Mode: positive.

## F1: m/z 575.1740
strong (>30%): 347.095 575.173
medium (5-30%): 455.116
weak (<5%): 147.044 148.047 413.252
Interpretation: C26H32NaO13+; most likely C26H32O13 as [M+Na]+. No structure assigned. tR 4.7 min.
Assigned peaks: 147.044 C9H7O2+ | 347.095 C12H20NaO10+ | 455.116 C18H24NaO12+ | 575.173 C26H32NaO13+ (precursor)

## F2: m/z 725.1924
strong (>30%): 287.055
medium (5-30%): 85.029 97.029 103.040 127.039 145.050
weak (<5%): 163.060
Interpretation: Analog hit: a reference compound | O=c1c(OC2OC(CO)C(O)C(OC3OC(CO)C(O)C(O)C3OC3OCC(O)C(O)C3O)C2O)c(-c2ccc(O)cc2)oc2cc(O)cc(O)c12 | [M+H]+ | delta -18.0106 | -H2O. That gives C32H37O19+. Reads as water lost: an anhydro form, or an in-source dehydration ion of the same compound. The formula is firmer than the structure. tR 4.7 min.
Assigned peaks: 85.029 C4H5O2+ | 97.029 C5H5O2+ | 127.039 C6H7O3+ | 145.050 C6H9O4+ | 163.060 C6H11O5+ | 287.055 C15H11O6+

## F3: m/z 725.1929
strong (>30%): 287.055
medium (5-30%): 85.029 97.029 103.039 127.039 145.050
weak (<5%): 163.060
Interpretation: Ion formula C32H37O19+; adduct and structure open. tR 4.7 min.
Assigned peaks: 85.029 C4H5O2+ | 97.029 C5H5O2+ | 103.039 C4H7O3+ | 127.039 C6H7O3+ | 145.050 C6H9O4+ | 163.060 C6H11O5+ | 287.055 C15H11O6+

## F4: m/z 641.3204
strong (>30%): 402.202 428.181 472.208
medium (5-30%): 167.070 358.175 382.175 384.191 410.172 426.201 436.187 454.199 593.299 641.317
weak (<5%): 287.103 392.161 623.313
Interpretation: Unknown. tR 4.7 min.

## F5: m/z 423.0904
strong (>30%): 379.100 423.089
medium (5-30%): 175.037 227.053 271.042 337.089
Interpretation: C17H20NaO11+; most likely C17H20O11 as [M+Na]+. No structure assigned. Class: Organooxygen compounds. tR 4.7 min.
Ranked candidates for C17H20O11 [M+Na]+: COC(=O)c1ccccc1OC1OC(COC(=O)CC(=O)O)C(O)C(O)C1O (in silico): 0.21 | none of these: 0.79
Assigned peaks: 175.037 C8H8NaO3+ | 227.053 C8H12NaO6+ | 271.042 C9H12NaO8+ | 337.089 C14H18NaO8+ | 379.100 C16H20NaO9+ | 423.089 C17H20NaO11+ (precursor)

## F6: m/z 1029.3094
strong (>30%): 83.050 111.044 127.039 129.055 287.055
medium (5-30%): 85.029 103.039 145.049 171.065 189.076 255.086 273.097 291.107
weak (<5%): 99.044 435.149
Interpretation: Ion formula C45H57O27+; adduct and structure open. Class: Flavonoids. tR 4.7 min.
Assigned peaks: 83.050 C5H7O+ | 85.029 C4H5O2+ | 99.044 C5H7O2+ | 103.039 C4H7O3+ | 111.044 C6H7O2+ | 127.039 C6H7O3+ | 129.055 C6H9O3+ | 145.049 C6H9O4+ | 171.065 C8H11O4+ | 189.076 C8H13O5+ | 255.086 C12H15O6+ | 273.097 C12H17O7+ | 287.055 C15H11O6+ | 291.107 C12H19O8+ | 435.149 C18H27O12+

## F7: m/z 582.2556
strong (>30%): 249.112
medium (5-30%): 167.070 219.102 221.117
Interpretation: C28H40NO12+; most likely C28H36O12 as [M+NH4]+. No structure assigned. tR 4.8 min.
Assigned peaks: 167.070 C9H11O3+ | 219.102 C13H15O3+ | 221.117 C13H17O3+ | 249.112 C14H17O4+

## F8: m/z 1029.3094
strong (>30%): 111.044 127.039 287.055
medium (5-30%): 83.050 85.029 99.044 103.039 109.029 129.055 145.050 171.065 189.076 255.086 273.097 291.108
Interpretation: Ion formula C45H57O27+; adduct and structure open. tR 4.8 min.
Assigned peaks: 83.050 C5H7O+ | 85.029 C4H5O2+ | 99.044 C5H7O2+ | 103.039 C4H7O3+ | 109.029 C6H5O2+ | 111.044 C6H7O2+ | 127.039 C6H7O3+ | 129.055 C6H9O3+ | 145.050 C6H9O4+ | 171.065 C8H11O4+ | 189.076 C8H13O5+ | 255.086 C12H15O6+ | 273.097 C12H17O7+ | 287.055 C15H11O6+ | 291.108 C12H19O8+

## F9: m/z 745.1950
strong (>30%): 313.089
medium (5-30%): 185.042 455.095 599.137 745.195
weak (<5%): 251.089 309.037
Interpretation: C33H38NaO18+; most likely C33H38O18 as [M+Na]+. No structure assigned. tR 4.8 min.
Ranked candidates for C33H38O18 [M+Na]+: CC1OC(Oc2cc(O)c3c(=O)c(OC4OC(C)C(OC(=O)CC(C)(O)CC(=O)O)C(O)C4O)c(-c4ccc(O)cc4)oc3c2)C(O)C(O)C1O (in silico): 0.12 | CC1OC(OC2C(Oc3c(-c4ccc(O)cc4)oc4cc(OC5OC(C)C(O)C(O)C5O)cc(O)c4c3=O)OC(C)C(O)C2O)C(O)C(=O)C1O: 0.05 | none of these: 0.83
Assigned peaks: 185.042 C6H10NaO5+ | 251.089 C11H16NaO5+ | 309.037 C15H10NaO6+ | 313.089 C12H18NaO8+ | 455.095 C21H20NaO10+ | 599.137 C27H28NaO14+ | 745.195 C33H38NaO18+ (precursor)

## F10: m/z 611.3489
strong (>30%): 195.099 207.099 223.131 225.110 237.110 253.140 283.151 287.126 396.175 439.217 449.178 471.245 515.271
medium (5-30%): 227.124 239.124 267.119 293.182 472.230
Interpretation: No annotation. tR 4.8 min.

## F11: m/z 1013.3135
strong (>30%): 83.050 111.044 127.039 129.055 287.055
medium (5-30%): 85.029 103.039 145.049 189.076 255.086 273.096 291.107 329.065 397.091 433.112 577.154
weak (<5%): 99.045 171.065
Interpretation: C45H57O26+; most likely C45H56O26 as [M+H]+. No structure assigned. Class: Flavonoids. tR 4.8 min.
Assigned peaks: 83.050 C5H7O+ | 85.029 C4H5O2+ | 99.045 C5H7O2+ | 103.039 C4H7O3+ | 111.044 C6H7O2+ | 127.039 C6H7O3+ | 129.055 C6H9O3+ | 145.049 C6H9O4+ | 171.065 C8H11O4+ | 189.076 C8H13O5+ | 255.086 C12H15O6+ | 287.055 C15H11O6+ | 291.107 C12H19O8+ | 329.065 C17H13O7+ | 397.091 C21H17O8+ | 433.112 C21H21O10+ | 577.154 C27H29O14+

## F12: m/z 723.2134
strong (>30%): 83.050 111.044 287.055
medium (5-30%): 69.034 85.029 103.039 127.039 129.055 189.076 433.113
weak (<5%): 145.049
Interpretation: C33H39O18+; most likely C33H38O18 as [M+H]+. No structure assigned. Class: Flavonoids. tR 4.8 min.
Ranked candidates for C33H38O18 [M+H]+: CC1OC(Oc2cc(O)c3c(=O)c(OC4OC(C)C(OC(=O)CC(C)(O)CC(=O)O)C(O)C4O)c(-c4ccc(O)cc4)oc3c2)C(O)C(O)C1O (in silico): 0.19 | none of these: 0.81
Assigned peaks: 69.034 C4H5O+ | 83.050 C5H7O+ | 85.029 C4H5O2+ | 103.039 C4H7O3+ | 111.044 C6H7O2+ | 127.039 C6H7O3+ | 129.055 C6H9O3+ | 145.049 C6H9O4+ | 189.076 C8H13O5+ | 287.055 C15H11O6+ | 433.113 C21H21O10+

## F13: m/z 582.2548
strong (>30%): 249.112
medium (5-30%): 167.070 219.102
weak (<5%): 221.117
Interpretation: C28H40NO12+; most likely C28H36O12 as [M+NH4]+. No structure assigned. Class: Lignan glycosides. tR 4.8 min.
Assigned peaks: 167.070 C9H11O3+ | 219.102 C13H15O3+ | 221.117 C13H17O3+ | 249.112 C14H17O4+

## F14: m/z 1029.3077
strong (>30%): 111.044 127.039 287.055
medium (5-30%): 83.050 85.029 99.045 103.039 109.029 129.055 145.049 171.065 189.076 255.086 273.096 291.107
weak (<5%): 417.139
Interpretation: C45H57O27+; most likely C45H56O27 as [M+H]+. No structure assigned. tR 4.8 min.
Assigned peaks: 83.050 C5H7O+ | 85.029 C4H5O2+ | 99.045 C5H7O2+ | 103.039 C4H7O3+ | 109.029 C6H5O2+ | 111.044 C6H7O2+ | 127.039 C6H7O3+ | 129.055 C6H9O3+ | 145.049 C6H9O4+ | 171.065 C8H11O4+ | 189.076 C8H13O5+ | 255.086 C12H15O6+ | 287.055 C15H11O6+ | 291.107 C12H19O8+ | 417.139 C18H25O11+

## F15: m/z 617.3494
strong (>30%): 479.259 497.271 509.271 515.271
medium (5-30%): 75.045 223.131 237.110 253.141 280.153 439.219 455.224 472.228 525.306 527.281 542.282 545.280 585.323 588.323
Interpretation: No annotation. tR 4.8 min.

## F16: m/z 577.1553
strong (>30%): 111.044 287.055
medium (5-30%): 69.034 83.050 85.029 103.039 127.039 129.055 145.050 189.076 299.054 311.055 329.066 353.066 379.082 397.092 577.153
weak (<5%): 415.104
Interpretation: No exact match. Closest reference: Kaempferol-3-O-glucosyl(1-2)rhamnoside, CC1OC(Oc2c(-c3ccc(O)cc3)oc3cc(O)cc(O)c3c2=O)C(OC2OC(CO)C(O)C(O)C2O)C(O)C1O ([M+H]+ 595.1657), shifted by -18.0106 (-H2O). That gives C27H29O14+. The scaffold is a hypothesis. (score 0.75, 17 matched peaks). tR 4.8 min.
Assigned peaks: 69.034 C4H5O+ | 83.050 C5H7O+ | 85.029 C4H5O2+ | 111.044 C6H7O2+ | 127.039 C6H7O3+ | 129.055 C6H9O3+ | 145.050 C6H9O4+ | 287.055 C15H11O6+ | 299.054 C16H11O6+ | 311.055 C17H11O6+ | 329.066 C17H13O7+ | 353.066 C19H13O7+ | 379.082 C21H15O7+ | 397.092 C21H17O8+ | 577.153 C27H29O14+ (precursor)

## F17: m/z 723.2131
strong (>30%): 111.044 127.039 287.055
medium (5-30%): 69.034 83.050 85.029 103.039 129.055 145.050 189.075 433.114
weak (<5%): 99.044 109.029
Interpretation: C33H39O18+; most likely C33H38O18 as [M+H]+. No structure assigned. Class: Flavonoids. tR 4.8 min.
Ranked candidates for C33H38O18 [M+H]+: CC1OC(Oc2cc(O)c3c(=O)c(OC4OC(C)C(OC(=O)CC(C)(O)CC(=O)O)C(O)C4O)c(-c4ccc(O)cc4)oc3c2)C(O)C(O)C1O (in silico): 0.19 | none of these: 0.81
Assigned peaks: 69.034 C4H5O+ | 83.050 C5H7O+ | 85.029 C4H5O2+ | 99.044 C5H7O2+ | 103.039 C4H7O3+ | 109.029 C6H5O2+ | 111.044 C6H7O2+ | 127.039 C6H7O3+ | 129.055 C6H9O3+ | 145.050 C6H9O4+ | 189.075 C8H13O5+ | 287.055 C15H11O6+ | 433.114 C21H21O10+

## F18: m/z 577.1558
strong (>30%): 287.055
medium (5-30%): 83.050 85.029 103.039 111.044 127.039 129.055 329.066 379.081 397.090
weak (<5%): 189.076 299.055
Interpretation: C27H29O14+; most likely C27H28O14 as [M+H]+. No structure assigned. tR 4.8 min.
Ranked candidates for C27H28O14 [M+H]+: CC1OC(Oc2c(-c3ccc(O)cc3)oc3cc(O)cc(O)c3c2=O)C(O)C(O)C1OC(=O)CC(C)(O)CC(=O)O (in silico): 0.12 | CC1OC(Oc2c(-c3ccc(O)cc3)oc3cc(O)cc(O)c3c2=O)C(OC(=O)CC(C)(O)CC(=O)O)C(O)C1O (in silico): 0.03 | none of these: 0.85
Assigned peaks: 83.050 C5H7O+ | 85.029 C4H5O2+ | 103.039 C4H7O3+ | 111.044 C6H7O2+ | 127.039 C6H7O3+ | 129.055 C6H9O3+ | 189.076 C8H13O5+ | 287.055 C15H11O6+ | 299.055 C16H11O6+ | 329.066 C17H13O7+ | 379.081 C21H15O7+

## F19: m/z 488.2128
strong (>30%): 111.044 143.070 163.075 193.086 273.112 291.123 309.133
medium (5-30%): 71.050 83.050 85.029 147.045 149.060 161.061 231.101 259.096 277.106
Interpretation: C22H34NO11+; most likely C22H30O11 as [M+NH4]+. No structure assigned. tR 4.8 min.
Assigned peaks: 71.050 C4H7O+ | 83.050 C5H7O+ | 85.029 C4H5O2+ | 111.044 C6H7O2+ | 143.070 C7H11O3+ | 147.045 C9H7O2+ | 149.060 C9H9O2+ | 161.061 C10H9O2+ | 163.075 C10H11O2+ | 193.086 C11H13O3+ | 231.101 C14H15O3+ | 259.096 C15H15O4+ | 277.106 C15H17O5+ | 291.123 C16H19O5+ | 309.133 C16H21O6+

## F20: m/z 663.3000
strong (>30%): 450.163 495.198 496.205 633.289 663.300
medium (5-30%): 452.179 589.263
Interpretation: No confident match or formula. tR 4.8 min.

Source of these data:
Source: Asplenium musifolium
Instrument: Orbitrap Fusion
Material: leaf
Setting: botanical garden, adult live plants
Study: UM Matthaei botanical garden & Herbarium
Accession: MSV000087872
